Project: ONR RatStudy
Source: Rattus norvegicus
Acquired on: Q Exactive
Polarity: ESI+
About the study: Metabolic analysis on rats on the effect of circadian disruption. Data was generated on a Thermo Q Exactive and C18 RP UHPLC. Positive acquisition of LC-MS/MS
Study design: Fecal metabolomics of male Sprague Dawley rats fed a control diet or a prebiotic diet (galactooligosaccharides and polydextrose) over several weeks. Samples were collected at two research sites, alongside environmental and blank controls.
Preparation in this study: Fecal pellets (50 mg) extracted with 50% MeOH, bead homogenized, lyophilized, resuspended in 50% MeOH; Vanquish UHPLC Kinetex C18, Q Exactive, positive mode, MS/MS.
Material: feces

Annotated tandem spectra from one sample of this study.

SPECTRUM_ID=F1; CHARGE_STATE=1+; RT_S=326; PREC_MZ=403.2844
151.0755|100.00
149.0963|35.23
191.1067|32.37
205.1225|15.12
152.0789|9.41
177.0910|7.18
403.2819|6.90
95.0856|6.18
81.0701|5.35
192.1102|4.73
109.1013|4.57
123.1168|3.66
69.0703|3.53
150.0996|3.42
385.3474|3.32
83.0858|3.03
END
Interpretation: Composition C25H39O4+; not identified further. Class: Prenol lipids. Confidence 1.00.
Peak assignments: 81.0701 C6H9+; 95.0856 C7H11+; 109.1013 C8H13+; 149.0963 C10H13O+; 151.0755 C9H11O2+; 177.0910 C11H13O2+; 191.1067 C12H15O2+; 205.1225 C13H17O2+; 403.2819 precursor

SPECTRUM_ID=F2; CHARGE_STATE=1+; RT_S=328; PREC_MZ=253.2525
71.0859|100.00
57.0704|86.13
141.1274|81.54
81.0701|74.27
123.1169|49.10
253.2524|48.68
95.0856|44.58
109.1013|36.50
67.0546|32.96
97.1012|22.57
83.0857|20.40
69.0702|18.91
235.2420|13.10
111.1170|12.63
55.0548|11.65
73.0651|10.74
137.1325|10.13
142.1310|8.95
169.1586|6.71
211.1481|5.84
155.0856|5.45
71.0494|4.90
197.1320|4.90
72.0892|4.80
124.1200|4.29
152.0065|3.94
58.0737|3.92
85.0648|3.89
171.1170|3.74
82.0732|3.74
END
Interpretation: Composition C17H33O+; not identified further. Class: Fatty Acyls. Confidence 1.00.
Peak assignments: 55.0548 C4H7+; 57.0704 C4H9+; 67.0546 C5H7+; 69.0702 C5H9+; 71.0494 C4H7O+; 71.0859 C5H11+; 73.0651 C4H9O+; 81.0701 C6H9+; 83.0857 C6H11+; 95.0856 C7H11+; 97.1012 C7H13+; 109.1013 C8H13+; 111.1170 C8H15+; 123.1169 C9H15+; 137.1325 C10H17+; 141.1274 C9H17O+; 169.1586 C11H21O+ (loss of C6H12); 235.2420 C17H31+ (loss of H2O); 253.2524 precursor

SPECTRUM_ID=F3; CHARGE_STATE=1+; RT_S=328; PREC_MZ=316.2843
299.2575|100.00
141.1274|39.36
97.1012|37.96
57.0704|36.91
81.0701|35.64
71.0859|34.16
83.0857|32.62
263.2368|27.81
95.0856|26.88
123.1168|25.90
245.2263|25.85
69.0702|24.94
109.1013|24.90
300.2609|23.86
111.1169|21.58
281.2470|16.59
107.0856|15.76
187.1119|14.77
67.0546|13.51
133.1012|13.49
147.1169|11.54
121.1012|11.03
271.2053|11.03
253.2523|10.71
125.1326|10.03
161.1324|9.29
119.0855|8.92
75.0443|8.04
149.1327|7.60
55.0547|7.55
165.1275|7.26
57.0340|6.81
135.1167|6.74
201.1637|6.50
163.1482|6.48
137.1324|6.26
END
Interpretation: Level 3: related to the [M+NH4]+ ion of Neodihydroprotolichesterinic acid, CC1C(=O)OC(CCCCCCCCCC(C)(C)C)C1C(=O)O, with -CO (-27.9949 Da). Likely C18H34O3, observed as [M+NH4]+. The link is tentative.
Peak assignments: 55.0547 C4H7+; 57.0704 C4H9+; 67.0546 C5H7+; 69.0702 C5H9+; 71.0859 C5H11+; 81.0701 C6H9+; 83.0857 C6H11+; 95.0856 C7H11+; 97.1012 C7H13+; 107.0856 C8H11+; 109.1013 C8H13+; 111.1169 C8H15+; 119.0855 C9H11+; 121.1012 C9H13+; 123.1168 C9H15+; 133.1012 C10H13+; 135.1167 C10H15+; 137.1324 C10H17+; 147.1169 C11H15+; 149.1327 C11H17+; 161.1324 C12H17+; 163.1482 C12H19+; 245.2263 C18H29+ (loss of H9NO3); 253.2523 C17H33O+ (loss of CH5NO2); 263.2368 C18H31O+ (loss of 2 H2O + NH3); 281.2470 C18H33O2+ (loss of H2O + NH3); 299.2575 C18H35O3+ (loss of NH3)

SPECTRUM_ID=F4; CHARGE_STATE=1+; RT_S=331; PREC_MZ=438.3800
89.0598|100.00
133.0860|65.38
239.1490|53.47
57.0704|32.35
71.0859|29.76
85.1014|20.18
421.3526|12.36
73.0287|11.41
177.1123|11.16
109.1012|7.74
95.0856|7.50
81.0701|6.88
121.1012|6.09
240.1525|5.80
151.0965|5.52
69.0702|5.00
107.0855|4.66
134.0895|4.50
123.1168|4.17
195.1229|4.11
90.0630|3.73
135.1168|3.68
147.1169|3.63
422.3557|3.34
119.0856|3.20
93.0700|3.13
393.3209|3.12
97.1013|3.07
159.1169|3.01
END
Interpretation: Likely formula C23H48O6 ([M+NH4]+, ion C23H52NO6+). Confidence 0.95.
Peak assignments: 57.0704 C4H9+; 69.0702 C5H9+; 71.0859 C5H11+; 73.0287 C3H5O2+; 81.0701 C6H9+; 85.1014 C6H13+; 95.0856 C7H11+; 107.0855 C8H11+; 109.1012 C8H13+; 121.1012 C9H13+; 123.1168 C9H15+; 151.0965 C6H15O4+; 195.1229 C8H19O5+; 239.1490 C10H23O6+; 421.3526 C23H49O6+ (loss of NH3)
Structure candidates for C23H48O6 [M+NH4]+, most likely first: 2-[2-[2-[2-(2-tridecoxyethoxy)ethoxy]ethoxy]ethoxy]ethanol, CCCCCCCCCCCCCOCCOCCOCCOCCOCCO, p=0.49; not listed, p=0.51

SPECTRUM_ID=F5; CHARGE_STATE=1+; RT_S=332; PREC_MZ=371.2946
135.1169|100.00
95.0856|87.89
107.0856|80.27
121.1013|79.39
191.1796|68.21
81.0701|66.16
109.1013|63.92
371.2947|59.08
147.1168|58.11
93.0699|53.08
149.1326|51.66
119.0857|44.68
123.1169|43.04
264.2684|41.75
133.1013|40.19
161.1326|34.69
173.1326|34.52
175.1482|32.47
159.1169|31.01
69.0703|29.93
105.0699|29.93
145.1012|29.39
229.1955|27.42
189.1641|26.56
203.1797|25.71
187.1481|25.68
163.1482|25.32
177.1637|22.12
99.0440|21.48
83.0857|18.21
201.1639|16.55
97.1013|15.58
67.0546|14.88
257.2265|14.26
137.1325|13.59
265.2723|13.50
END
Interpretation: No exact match. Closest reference: Ursolic acid, CC1CCC2(C(=O)O)CCC3(C)C(=CCC4C5(C)CCC(O)C(C)(C)C5CCC43C)C2C1C ([M+H-H2O]+ 439.3571), shifted by -68.0626 (-C5H8). Ion formula C25H39O2+. The link is tentative.
Peak assignments: 67.0546 C5H7+; 69.0703 C5H9+; 81.0701 C6H9+; 83.0857 C6H11+; 93.0699 C7H9+; 95.0856 C7H11+; 97.1013 C7H13+; 99.0440 C5H7O2+; 105.0699 C8H9+; 107.0856 C8H11+; 109.1013 C8H13+; 119.0857 C9H11+; 121.1013 C9H13+; 123.1169 C9H15+; 133.1013 C10H13+; 135.1169 C10H15+; 137.1325 C10H17+; 145.1012 C11H13+; 147.1168 C11H15+; 149.1326 C11H17+; 159.1169 C12H15+; 161.1326 C12H17+; 163.1482 C12H19+; 173.1326 C13H17+; 175.1482 C13H19+; 177.1637 C13H21+; 187.1481 C14H19+; 189.1641 C14H21+; 191.1796 C14H23+; 201.1639 C15H21+; 203.1797 C15H23+; 371.2947 precursor

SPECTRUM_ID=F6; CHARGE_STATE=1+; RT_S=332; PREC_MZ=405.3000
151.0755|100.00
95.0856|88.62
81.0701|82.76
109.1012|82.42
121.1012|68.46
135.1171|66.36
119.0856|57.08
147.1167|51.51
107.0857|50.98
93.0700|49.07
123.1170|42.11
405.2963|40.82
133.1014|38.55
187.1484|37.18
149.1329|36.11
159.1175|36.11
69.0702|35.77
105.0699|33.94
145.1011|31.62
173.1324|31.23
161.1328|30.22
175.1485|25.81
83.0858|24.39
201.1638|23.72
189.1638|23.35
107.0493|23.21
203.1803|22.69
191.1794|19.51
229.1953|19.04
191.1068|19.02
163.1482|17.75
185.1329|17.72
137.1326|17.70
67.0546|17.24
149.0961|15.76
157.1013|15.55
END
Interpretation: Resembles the [M+H-H2O]+ spectrum of Obeticholic acid (CCC1C(O)C2C3CCC(C(C)CCC(=O)O)C3(C)CCC2C2(C)CCC(O)CC12, m/z 403.3207); the precursor differs by +O -CH2. Ion formula C25H41O4+. The scaffold is a hypothesis.
Peak assignments: 67.0546 C5H7+; 69.0702 C5H9+; 81.0701 C6H9+; 83.0858 C6H11+; 93.0700 C7H9+; 95.0856 C7H11+; 105.0699 C8H9+; 107.0493 C7H7O+; 107.0857 C8H11+; 109.1012 C8H13+; 119.0856 C9H11+; 121.1012 C9H13+; 123.1170 C9H15+; 133.1014 C10H13+; 135.1171 C10H15+; 137.1326 C10H17+; 145.1011 C11H13+; 147.1167 C11H15+; 149.0961 C10H13O+; 149.1329 C11H17+; 151.0755 C9H11O2+; 159.1175 C12H15+; 161.1328 C12H17+; 163.1482 C12H19+; 173.1324 C13H17+; 175.1485 C13H19+; 187.1484 C14H19+; 189.1638 C14H21+; 191.1068 C12H15O2+; 191.1794 C14H23+; 201.1638 C15H21+; 203.1803 C15H23+; 229.1953 C17H25+; 405.2963 precursor

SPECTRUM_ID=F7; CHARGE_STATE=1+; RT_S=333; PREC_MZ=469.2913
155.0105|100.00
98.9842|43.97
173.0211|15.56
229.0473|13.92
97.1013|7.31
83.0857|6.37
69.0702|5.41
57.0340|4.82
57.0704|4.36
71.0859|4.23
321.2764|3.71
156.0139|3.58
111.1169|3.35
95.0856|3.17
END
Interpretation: [M+H]+ of LPG O-16:1, C22H45O8P. Confidence 0.93.
Peak assignments: 57.0340 C3H5O+; 57.0704 C4H9+; 69.0702 C5H9+; 71.0859 C5H11+; 83.0857 C6H11+; 97.1013 C7H13+; 98.9842 H4O4P+; 155.0105 C3H8O5P+; 173.0211 C3H10O6P+; 229.0473 C6H14O7P+

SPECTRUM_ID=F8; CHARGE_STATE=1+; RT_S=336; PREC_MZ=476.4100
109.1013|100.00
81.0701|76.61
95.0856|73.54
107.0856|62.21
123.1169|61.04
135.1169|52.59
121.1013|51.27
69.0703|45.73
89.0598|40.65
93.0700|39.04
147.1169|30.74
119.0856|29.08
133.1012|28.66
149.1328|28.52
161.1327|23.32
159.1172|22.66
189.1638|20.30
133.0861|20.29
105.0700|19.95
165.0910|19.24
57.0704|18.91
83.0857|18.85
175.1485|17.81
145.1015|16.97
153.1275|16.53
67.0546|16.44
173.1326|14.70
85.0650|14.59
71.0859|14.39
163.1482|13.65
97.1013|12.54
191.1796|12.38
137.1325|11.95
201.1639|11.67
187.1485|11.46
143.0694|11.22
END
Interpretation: Likely formula C30H50O3 ([M+NH4]+, ion C30H54NO3+). Class: Prenol lipids. Confidence 0.94.
Peak assignments: 57.0704 C4H9+; 67.0546 C5H7+; 69.0703 C5H9+; 71.0859 C5H11+; 81.0701 C6H9+; 83.0857 C6H11+; 85.0650 C5H9O+; 93.0700 C7H9+; 95.0856 C7H11+; 97.1013 C7H13+; 105.0700 C8H9+; 107.0856 C8H11+; 109.1013 C8H13+; 119.0856 C9H11+; 121.1013 C9H13+; 123.1169 C9H15+; 133.1012 C10H13+; 135.1169 C10H15+; 137.1325 C10H17+; 145.1015 C11H13+; 147.1169 C11H15+; 149.1328 C11H17+; 153.1275 C10H17O+; 159.1172 C12H15+; 161.1327 C12H17+; 163.1482 C12H19+; 165.0910 C10H13O2+; 173.1326 C13H17+; 175.1485 C13H19+; 187.1485 C14H19+; 189.1638 C14H21+; 191.1796 C14H23+; 201.1639 C15H21+

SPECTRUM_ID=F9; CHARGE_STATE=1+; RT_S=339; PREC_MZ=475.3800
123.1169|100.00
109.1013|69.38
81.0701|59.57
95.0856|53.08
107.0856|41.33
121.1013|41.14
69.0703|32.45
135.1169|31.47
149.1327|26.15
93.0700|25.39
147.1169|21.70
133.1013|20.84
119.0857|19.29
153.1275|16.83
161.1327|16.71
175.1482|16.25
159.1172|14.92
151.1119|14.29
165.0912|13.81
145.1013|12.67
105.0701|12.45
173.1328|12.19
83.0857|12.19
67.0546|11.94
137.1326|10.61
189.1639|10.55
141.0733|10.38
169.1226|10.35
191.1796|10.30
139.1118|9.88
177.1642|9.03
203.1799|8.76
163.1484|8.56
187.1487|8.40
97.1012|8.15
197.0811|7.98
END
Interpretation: Composition C30H51O4+; not identified further. Confidence 1.00.
Peak assignments: 67.0546 C5H7+; 69.0703 C5H9+; 81.0701 C6H9+; 83.0857 C6H11+; 93.0700 C7H9+; 95.0856 C7H11+; 97.1012 C7H13+; 105.0701 C8H9+; 107.0856 C8H11+; 109.1013 C8H13+; 119.0857 C9H11+; 121.1013 C9H13+; 123.1169 C9H15+; 133.1013 C10H13+; 135.1169 C10H15+; 137.1326 C10H17+; 139.1118 C9H15O+; 145.1013 C11H13+; 147.1169 C11H15+; 149.1327 C11H17+; 151.1119 C10H15O+; 153.1275 C10H17O+; 159.1172 C12H15+; 161.1327 C12H17+; 163.1484 C12H19+; 165.0912 C10H13O2+; 169.1226 C10H17O2+; 173.1328 C13H17+; 175.1482 C13H19+; 177.1642 C13H21+; 187.1487 C14H19+; 189.1639 C14H21+; 191.1796 C14H23+; 197.0811 C10H13O4+; 203.1799 C15H23+

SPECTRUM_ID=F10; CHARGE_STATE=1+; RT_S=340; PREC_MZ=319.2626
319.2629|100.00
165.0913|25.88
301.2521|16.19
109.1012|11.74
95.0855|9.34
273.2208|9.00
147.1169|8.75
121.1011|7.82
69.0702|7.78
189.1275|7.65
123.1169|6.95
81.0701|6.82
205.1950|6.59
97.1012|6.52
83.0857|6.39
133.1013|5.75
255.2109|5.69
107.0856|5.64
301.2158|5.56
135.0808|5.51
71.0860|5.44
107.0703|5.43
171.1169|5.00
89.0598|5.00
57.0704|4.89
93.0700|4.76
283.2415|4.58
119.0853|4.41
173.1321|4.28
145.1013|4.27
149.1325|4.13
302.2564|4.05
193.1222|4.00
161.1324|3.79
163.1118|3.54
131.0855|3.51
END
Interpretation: Composition C21H35O2+; not identified further. Confidence 0.95.
Peak assignments: 57.0704 C4H9+; 69.0702 C5H9+; 71.0860 C5H11+; 81.0701 C6H9+; 83.0857 C6H11+; 93.0700 C7H9+; 95.0855 C7H11+; 97.1012 C7H13+; 107.0856 C8H11+; 109.1012 C8H13+; 119.0853 C9H11+; 121.1011 C9H13+; 123.1169 C9H15+; 131.0855 C10H11+; 133.1013 C10H13+; 135.0808 C9H11O+; 145.1013 C11H13+; 147.1169 C11H15+; 149.1325 C11H17+; 161.1324 C12H17+; 163.1118 C11H15O+; 165.0913 C10H13O2+; 171.1169 C13H15+; 173.1321 C13H17+; 189.1275 C13H17O+; 193.1222 C12H17O2+; 205.1950 C15H25+; 255.2109 C19H27+ (loss of C2H8O2); 273.2208 C19H29O+ (loss of C2H6O); 283.2415 C21H31+ (loss of 2 H2O); 301.2521 C21H33O+ (loss of H2O); 319.2629 precursor

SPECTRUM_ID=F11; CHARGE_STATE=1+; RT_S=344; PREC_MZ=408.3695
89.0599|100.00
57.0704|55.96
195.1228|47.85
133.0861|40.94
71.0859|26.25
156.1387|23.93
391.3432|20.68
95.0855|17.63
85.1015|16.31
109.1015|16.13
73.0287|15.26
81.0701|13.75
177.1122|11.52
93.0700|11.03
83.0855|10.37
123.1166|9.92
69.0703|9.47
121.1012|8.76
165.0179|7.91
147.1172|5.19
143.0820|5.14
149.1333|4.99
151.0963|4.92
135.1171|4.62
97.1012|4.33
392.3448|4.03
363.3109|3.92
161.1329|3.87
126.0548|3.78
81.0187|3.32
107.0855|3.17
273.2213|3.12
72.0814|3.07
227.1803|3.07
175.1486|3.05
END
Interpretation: Composition C22H50NO5+; not identified further. Confidence 0.99.
Peak assignments: 57.0704 C4H9+; 69.0703 C5H9+; 71.0859 C5H11+; 73.0287 C3H5O2+; 81.0701 C6H9+; 83.0855 C6H11+; 85.1015 C6H13+; 93.0700 C7H9+; 95.0855 C7H11+; 97.1012 C7H13+; 109.1015 C8H13+; 121.1012 C9H13+; 123.1166 C9H15+; 135.1171 C10H15+; 147.1172 C11H15+; 149.1333 C11H17+; 151.0963 C6H15O4+; 156.1387 C9H18NO+; 195.1228 C8H19O5+; 391.3432 C22H47O5+ (loss of NH3)

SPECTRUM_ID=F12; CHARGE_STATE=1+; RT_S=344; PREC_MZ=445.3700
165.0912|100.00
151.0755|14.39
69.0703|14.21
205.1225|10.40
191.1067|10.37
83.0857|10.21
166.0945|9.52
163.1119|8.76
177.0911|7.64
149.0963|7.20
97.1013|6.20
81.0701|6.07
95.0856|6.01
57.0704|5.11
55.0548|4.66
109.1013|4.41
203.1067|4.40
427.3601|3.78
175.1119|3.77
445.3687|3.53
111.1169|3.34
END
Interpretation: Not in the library, but it fragments like alpha-Tocopherol (Cc1c(C)c2c(c(C)c1O)CCC(C)(CCCC(C)CCCC(C)CCCC(C)C)O2) offset by +13.9793 = +O -H2. Formula C29H48O3, [M+H]+. The link is tentative.
Peak assignments: 55.0548 C4H7+; 57.0704 C4H9+; 69.0703 C5H9+; 81.0701 C6H9+; 83.0857 C6H11+; 95.0856 C7H11+; 97.1013 C7H13+; 109.1013 C8H13+; 149.0963 C10H13O+; 151.0755 C9H11O2+; 163.1119 C11H15O+; 165.0912 C10H13O2+; 175.1119 C12H15O+; 177.0911 C11H13O2+; 191.1067 C12H15O2+; 205.1225 C13H17O2+; 445.3687 precursor

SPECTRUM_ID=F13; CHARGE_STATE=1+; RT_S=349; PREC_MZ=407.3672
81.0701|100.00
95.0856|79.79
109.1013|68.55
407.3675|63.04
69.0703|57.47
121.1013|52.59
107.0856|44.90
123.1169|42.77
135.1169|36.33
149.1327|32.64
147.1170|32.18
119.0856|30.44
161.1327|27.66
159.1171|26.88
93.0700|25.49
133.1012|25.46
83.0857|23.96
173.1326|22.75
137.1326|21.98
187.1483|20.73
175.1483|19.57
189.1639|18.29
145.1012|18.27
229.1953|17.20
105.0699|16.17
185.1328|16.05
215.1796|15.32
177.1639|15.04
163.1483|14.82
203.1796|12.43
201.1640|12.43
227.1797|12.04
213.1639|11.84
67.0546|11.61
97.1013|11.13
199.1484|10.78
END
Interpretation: Composition C30H47+; not identified further. Confidence 0.97.
Peak assignments: 67.0546 C5H7+; 69.0703 C5H9+; 81.0701 C6H9+; 83.0857 C6H11+; 93.0700 C7H9+; 95.0856 C7H11+; 97.1013 C7H13+; 105.0699 C8H9+; 107.0856 C8H11+; 109.1013 C8H13+; 119.0856 C9H11+; 121.1013 C9H13+; 123.1169 C9H15+; 133.1012 C10H13+; 135.1169 C10H15+; 137.1326 C10H17+; 145.1012 C11H13+; 147.1170 C11H15+; 149.1327 C11H17+; 159.1171 C12H15+; 161.1327 C12H17+; 163.1483 C12H19+; 173.1326 C13H17+; 175.1483 C13H19+; 177.1639 C13H21+; 185.1328 C14H17+; 187.1483 C14H19+; 189.1639 C14H21+; 199.1484 C15H19+; 201.1640 C15H21+; 203.1796 C15H23+; 213.1639 C16H21+; 215.1796 C16H23+; 227.1797 C17H23+; 229.1953 C17H25+; 407.3675 precursor

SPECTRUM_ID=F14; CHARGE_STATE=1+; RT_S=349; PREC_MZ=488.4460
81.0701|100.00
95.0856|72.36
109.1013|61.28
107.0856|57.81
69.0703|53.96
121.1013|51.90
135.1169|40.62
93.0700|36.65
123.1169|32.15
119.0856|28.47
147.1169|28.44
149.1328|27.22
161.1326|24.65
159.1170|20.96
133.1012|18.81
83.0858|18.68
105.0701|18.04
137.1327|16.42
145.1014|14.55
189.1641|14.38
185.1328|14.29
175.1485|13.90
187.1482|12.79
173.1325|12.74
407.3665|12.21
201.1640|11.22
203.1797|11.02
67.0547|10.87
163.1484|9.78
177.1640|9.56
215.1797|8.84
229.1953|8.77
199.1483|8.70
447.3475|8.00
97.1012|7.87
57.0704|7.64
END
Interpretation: Likely formula C32H54O2 ([M+NH4]+, ion C32H58NO2+). Confidence 0.89.
Peak assignments: 57.0704 C4H9+; 67.0547 C5H7+; 69.0703 C5H9+; 81.0701 C6H9+; 83.0858 C6H11+; 93.0700 C7H9+; 95.0856 C7H11+; 97.1012 C7H13+; 105.0701 C8H9+; 107.0856 C8H11+; 109.1013 C8H13+; 119.0856 C9H11+; 121.1013 C9H13+; 123.1169 C9H15+; 133.1012 C10H13+; 135.1169 C10H15+; 137.1327 C10H17+; 145.1014 C11H13+; 147.1169 C11H15+; 149.1328 C11H17+; 159.1170 C12H15+; 161.1326 C12H17+; 163.1484 C12H19+; 173.1325 C13H17+; 175.1485 C13H19+; 177.1640 C13H21+; 185.1328 C14H17+; 187.1482 C14H19+; 189.1641 C14H21+; 199.1483 C15H19+; 201.1640 C15H21+; 203.1797 C15H23+; 215.1797 C16H23+; 229.1953 C17H25+; 407.3665 C30H47+ (loss of C2H11NO2)

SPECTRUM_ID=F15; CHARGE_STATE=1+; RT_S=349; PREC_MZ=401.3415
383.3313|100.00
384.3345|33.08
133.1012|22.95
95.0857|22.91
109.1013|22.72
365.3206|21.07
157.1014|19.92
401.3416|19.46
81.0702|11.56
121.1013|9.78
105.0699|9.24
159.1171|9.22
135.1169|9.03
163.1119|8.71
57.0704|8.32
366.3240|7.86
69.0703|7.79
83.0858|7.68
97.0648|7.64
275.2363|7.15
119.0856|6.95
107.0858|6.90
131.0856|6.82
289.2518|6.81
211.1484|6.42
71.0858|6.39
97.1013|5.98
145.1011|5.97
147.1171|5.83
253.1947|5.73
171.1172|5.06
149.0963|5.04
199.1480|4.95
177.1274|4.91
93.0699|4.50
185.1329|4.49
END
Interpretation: Likely formula C27H44O2 ([M+H]+, ion C27H45O2+). Confidence 0.95.
Peak assignments: 57.0704 C4H9+; 69.0703 C5H9+; 71.0858 C5H11+; 81.0702 C6H9+; 83.0858 C6H11+; 93.0699 C7H9+; 95.0857 C7H11+; 97.0648 C6H9O+; 97.1013 C7H13+; 105.0699 C8H9+; 107.0858 C8H11+; 109.1013 C8H13+; 119.0856 C9H11+; 121.1013 C9H13+; 131.0856 C10H11+; 133.1012 C10H13+; 135.1169 C10H15+; 145.1011 C11H13+; 147.1171 C11H15+; 149.0963 C10H13O+; 157.1014 C12H13+; 159.1171 C12H15+; 163.1119 C11H15O+; 171.1172 C13H15+; 177.1274 C12H17O+; 185.1329 C14H17+; 199.1480 C15H19+; 211.1484 C16H19+; 275.2363 C19H31O+; 289.2518 C20H33O+; 365.3206 C27H41+ (loss of 2 H2O); 383.3313 C27H43O+ (loss of H2O); 401.3416 precursor
Structure candidates for C27H44O2 [M+H]+, most likely first: cholesta-5,7-dien-3beta,25-diol, CC(CCCC(C)(C)O)C1CCC2C3=CC=C4CC(O)CCC4(C)C3CCC21C, p=0.05; alfacalcidol, C=C1C(=CC=C2CCCC3(C)C2CCC3C(C)CCCC(C)C)CC(O)CC1O, p=0.04; CC(C)CCCC(C)C1CCC2C3=C(C(=O)CC21C)C1(C)CCC(O)CC1CC3, p=0.04; not listed, p=0.87

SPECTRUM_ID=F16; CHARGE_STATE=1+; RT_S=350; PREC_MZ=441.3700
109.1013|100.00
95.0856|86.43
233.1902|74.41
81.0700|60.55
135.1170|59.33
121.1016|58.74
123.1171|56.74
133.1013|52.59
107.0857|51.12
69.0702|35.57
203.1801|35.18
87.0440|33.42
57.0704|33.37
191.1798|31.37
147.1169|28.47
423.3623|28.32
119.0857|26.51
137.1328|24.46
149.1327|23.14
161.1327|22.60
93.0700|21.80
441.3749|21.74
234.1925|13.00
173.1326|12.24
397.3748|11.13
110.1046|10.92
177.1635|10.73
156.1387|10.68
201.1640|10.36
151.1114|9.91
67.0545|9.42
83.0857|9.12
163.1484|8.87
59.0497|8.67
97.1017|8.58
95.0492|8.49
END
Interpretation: Composition C30H49O2+; not identified further. Class: Prenol lipids. Confidence 1.00.
Peak assignments: 57.0704 C4H9+; 59.0497 C3H7O+; 67.0545 C5H7+; 69.0702 C5H9+; 81.0700 C6H9+; 83.0857 C6H11+; 87.0440 C4H7O2+; 93.0700 C7H9+; 95.0492 C6H7O+; 95.0856 C7H11+; 97.1017 C7H13+; 107.0857 C8H11+; 109.1013 C8H13+; 119.0857 C9H11+; 121.1016 C9H13+; 123.1171 C9H15+; 133.1013 C10H13+; 135.1170 C10H15+; 137.1328 C10H17+; 147.1169 C11H15+; 149.1327 C11H17+; 151.1114 C10H15O+; 161.1327 C12H17+; 163.1484 C12H19+; 173.1326 C13H17+; 177.1635 C13H21+; 191.1798 C14H23+; 201.1640 C15H21+; 203.1801 C15H23+; 233.1902 C16H25O+; 423.3623 C30H47O+ (loss of H2O); 441.3749 precursor

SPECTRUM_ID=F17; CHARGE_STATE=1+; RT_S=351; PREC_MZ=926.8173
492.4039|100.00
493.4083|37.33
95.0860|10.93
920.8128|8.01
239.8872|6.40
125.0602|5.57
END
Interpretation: Composition C59H108NO6+; not identified further. Class: Glycerolipids. Confidence 0.93.
Peak assignments: 95.0860 C7H11+; 125.0602 C7H9O2+; 492.4039 C30H54NO4+

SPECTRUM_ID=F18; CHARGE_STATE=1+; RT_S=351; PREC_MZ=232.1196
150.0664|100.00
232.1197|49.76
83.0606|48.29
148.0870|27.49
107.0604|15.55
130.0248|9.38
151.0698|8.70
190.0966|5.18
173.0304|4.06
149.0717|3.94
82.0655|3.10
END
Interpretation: Likely formula C11H13N5O ([M+H]+, ion C11H14N5O+). Confidence 0.83.
Peak assignments: 83.0606 C4H7N2+; 107.0604 C6H7N2+; 148.0870 C8H10N3+ (loss of C3H4N2O); 150.0664 C7H8N3O+ (loss of C4H6N2); 190.0966 C10H12N3O+ (loss of CH2N2); 232.1197 precursor
